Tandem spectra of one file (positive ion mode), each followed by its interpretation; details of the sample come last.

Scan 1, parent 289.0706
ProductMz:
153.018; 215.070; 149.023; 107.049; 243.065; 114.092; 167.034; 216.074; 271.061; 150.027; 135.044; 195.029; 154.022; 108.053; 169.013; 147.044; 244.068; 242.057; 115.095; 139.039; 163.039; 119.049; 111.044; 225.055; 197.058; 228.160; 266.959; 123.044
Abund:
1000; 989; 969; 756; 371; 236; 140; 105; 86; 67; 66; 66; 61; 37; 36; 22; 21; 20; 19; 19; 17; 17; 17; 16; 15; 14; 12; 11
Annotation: C15H12O6, seen as [M+H]+. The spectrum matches Dihydrokaempferol, O=C1c2c(O)cc(O)cc2OC(c2ccc(O)cc2)C1O (MSI level 2). Belongs to Phenylpropanoids and polyketides / Flavonoids. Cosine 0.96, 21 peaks. tR 2.4 min.

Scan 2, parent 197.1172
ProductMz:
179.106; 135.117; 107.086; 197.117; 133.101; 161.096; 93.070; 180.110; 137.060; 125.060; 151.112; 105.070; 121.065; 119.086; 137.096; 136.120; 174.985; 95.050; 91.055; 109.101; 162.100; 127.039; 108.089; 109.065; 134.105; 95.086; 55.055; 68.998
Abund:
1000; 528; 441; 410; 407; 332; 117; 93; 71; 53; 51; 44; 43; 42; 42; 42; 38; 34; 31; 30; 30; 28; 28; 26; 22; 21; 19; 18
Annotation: [M+H]+, C11H16O3, CC1(C)CC(O)CC2(C)OC(=O)C=C12, Loliolide [level 2]. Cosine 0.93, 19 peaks. tR 2.1 min.

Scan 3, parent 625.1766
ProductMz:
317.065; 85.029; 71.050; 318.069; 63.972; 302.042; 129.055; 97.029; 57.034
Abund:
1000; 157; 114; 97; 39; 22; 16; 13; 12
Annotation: Neutral formula C28H32O16 ([M+H]+); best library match isorhamnetin-3-O-rutinoside, SMILES COc1cc(-c2oc3cc(O)cc(O)c3c(=O)c2OC2OC(COC3OC(C)C(O)C(O)C3O)C(O)C(O)C2O)ccc1O. A positional isomer or stereoisomer could give the same spectrum. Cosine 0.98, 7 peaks. tR 2.1 min.

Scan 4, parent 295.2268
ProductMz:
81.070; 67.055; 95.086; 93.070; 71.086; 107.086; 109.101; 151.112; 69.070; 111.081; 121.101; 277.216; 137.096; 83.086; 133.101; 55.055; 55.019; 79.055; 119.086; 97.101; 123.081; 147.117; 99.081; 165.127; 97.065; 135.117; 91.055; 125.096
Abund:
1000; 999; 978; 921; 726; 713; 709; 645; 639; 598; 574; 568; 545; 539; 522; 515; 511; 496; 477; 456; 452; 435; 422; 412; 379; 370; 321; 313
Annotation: FA 18:3;O, C18H30O3, [M+H]+ (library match). tR 3.6 min.

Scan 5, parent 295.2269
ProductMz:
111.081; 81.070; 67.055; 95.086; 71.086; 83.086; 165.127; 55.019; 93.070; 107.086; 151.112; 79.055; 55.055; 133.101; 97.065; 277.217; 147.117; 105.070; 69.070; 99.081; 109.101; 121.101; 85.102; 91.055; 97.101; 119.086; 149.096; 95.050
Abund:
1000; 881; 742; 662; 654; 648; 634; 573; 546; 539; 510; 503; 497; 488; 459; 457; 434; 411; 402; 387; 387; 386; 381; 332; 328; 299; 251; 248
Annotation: C18H31O3+ fits the precursor and fragments; [M+H]+ of C18H30O3. Structure not assigned. tR 3.6 min.

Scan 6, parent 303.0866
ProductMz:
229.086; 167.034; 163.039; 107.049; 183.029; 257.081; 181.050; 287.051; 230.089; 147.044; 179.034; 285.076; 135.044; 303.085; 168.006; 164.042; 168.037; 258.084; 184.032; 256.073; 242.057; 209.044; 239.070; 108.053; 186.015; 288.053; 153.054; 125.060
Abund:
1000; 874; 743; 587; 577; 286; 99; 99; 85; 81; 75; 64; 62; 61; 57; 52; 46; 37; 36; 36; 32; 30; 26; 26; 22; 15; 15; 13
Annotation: Level 3: C16H14O6 | [M+H]+ | 3,5-dihydroxy-2-(4-hydroxyphenyl)-7-methoxy-2,3-dihydrochromen-4-one or isomer | COc1cc(O)c2c(c1)OC(c1ccc(O)cc1)C(O)C2=O The isomer COc1cc(O)c2c(c1)OC(c1ccc(O)cc1)C(=O)C2O fits about as well. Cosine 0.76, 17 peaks. tR 3.5 min.

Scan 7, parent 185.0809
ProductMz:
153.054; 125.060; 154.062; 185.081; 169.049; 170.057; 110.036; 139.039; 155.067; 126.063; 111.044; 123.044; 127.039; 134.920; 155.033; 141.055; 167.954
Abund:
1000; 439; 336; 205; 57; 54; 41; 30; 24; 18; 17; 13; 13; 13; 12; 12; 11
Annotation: Putatively 3,4,5-Trimethoxyphenol (C9H12O4, [M+H]+): COc1cc(O)cc(OC)c1OC. Compound class: Benzenoids / Phenols. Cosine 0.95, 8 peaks. tR 1.5 min.

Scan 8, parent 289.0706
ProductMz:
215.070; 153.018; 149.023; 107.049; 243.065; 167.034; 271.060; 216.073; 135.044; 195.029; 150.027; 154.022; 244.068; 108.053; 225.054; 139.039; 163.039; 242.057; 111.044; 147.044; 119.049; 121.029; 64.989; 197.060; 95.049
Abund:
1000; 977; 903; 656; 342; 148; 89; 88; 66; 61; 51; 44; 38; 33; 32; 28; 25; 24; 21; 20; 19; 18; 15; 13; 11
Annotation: C15H12O6, seen as [M+H]+. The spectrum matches Dihydrokaempferol, O=C1c2c(O)cc(O)cc2OC(c2ccc(O)cc2)C1O (MSI level 2). A positional isomer or stereoisomer could give the same spectrum. Class: Phenylpropanoids and polyketides > Flavonoids. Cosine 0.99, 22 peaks. tR 2.4 min.

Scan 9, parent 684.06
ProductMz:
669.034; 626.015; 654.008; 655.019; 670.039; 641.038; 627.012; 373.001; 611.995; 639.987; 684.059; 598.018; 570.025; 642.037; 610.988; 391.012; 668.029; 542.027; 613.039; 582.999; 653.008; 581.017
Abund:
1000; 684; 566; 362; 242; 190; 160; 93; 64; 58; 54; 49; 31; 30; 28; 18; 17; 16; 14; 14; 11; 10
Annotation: No annotation. tR 3.4 min.

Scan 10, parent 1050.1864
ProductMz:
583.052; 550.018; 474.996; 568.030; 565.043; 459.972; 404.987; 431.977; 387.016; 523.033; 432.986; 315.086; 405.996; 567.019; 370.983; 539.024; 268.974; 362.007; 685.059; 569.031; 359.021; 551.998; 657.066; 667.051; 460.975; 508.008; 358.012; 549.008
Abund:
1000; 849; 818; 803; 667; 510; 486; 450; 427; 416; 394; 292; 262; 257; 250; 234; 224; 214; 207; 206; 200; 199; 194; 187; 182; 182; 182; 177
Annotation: Unknown. tR 3.1 min.

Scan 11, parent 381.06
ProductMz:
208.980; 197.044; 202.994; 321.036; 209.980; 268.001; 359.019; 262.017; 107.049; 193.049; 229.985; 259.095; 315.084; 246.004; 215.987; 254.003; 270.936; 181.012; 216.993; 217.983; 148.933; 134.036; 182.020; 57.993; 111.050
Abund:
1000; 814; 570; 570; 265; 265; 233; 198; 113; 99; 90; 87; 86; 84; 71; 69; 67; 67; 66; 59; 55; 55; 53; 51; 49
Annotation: No annotation. tR 3.1 min.

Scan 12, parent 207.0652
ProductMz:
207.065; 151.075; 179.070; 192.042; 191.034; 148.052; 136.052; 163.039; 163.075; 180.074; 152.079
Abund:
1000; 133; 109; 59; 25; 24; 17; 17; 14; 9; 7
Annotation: C11H10O4, seen as [M+H]+. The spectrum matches Scoparone, COc1cc2ccc(=O)oc2cc1OC (MSI level 2). Isomers are not excluded. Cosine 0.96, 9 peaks. tR 2.6 min.

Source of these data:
Sample origin: Euphorbiaceae
Instrument: Q-Exactive Plus
Preparation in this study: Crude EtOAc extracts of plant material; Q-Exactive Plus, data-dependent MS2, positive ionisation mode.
Material: plant crude extract
Setting: New Caledonia
Extract: ethyl acetate
Method: Q-Exactive Plus, ddMS2, positive mode
Title: New Caledonian Euphorbiaceae part1
